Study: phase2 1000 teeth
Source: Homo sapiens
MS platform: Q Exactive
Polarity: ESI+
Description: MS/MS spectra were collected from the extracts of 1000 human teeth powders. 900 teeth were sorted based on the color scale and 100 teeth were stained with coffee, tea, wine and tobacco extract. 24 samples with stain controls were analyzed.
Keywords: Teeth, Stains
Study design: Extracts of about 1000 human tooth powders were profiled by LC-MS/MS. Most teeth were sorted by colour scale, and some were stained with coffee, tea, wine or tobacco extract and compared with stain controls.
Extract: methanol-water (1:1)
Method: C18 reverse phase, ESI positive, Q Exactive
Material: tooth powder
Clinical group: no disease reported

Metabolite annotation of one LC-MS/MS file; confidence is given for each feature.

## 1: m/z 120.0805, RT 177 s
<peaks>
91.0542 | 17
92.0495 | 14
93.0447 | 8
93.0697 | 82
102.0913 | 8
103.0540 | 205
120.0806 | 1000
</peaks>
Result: Fragment formulas: 103.0540 C8H7+, 93.0697 C7H9+, 92.0495 C6H6N+, 91.0542 C7H7+. Composition C8H10N+; not identified further. Confidence 1.00.

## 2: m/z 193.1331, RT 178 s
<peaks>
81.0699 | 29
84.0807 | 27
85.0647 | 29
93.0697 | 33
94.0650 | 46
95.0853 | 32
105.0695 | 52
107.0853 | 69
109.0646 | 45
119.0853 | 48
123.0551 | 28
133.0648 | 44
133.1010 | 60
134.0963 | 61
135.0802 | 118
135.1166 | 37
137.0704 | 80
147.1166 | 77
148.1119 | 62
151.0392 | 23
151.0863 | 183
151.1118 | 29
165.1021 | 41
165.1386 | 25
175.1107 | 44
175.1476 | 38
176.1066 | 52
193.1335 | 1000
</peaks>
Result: Composition C11H17N2O+; not identified further. Confidence 0.98.

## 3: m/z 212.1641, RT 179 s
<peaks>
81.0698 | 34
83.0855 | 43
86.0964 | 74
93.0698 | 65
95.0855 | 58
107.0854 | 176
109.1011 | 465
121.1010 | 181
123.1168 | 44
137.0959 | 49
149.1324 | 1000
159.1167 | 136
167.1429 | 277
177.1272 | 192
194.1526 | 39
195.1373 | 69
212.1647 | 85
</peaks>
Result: Composition C12H22NO2+; not identified further. Confidence 1.00.

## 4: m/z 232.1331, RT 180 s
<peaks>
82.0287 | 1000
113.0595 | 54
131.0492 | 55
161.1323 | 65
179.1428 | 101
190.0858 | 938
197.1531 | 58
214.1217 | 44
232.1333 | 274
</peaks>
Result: Peaks explained: 190.0858 C11H12NO2+, 161.1323 C12H17+, 82.0287 C4H4NO+. Composition C14H18NO2+; not identified further. Confidence 0.99.

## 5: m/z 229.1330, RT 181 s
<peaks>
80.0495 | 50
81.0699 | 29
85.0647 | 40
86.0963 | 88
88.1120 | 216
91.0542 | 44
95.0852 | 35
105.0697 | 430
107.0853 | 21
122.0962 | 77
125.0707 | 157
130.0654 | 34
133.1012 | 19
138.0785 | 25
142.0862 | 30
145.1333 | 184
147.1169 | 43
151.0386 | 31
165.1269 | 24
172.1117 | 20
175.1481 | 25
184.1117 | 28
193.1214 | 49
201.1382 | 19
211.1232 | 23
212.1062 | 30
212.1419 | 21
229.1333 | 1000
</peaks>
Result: Fragments: 125.0707 C6H9N2O+, 122.0962 C8H12N+, 105.0697 C8H9+, 91.0542 C7H7+, 86.0963 C5H12N+, 80.0495 C5H6N+. Composition C14H17N2O+; not identified further. Confidence 0.99.
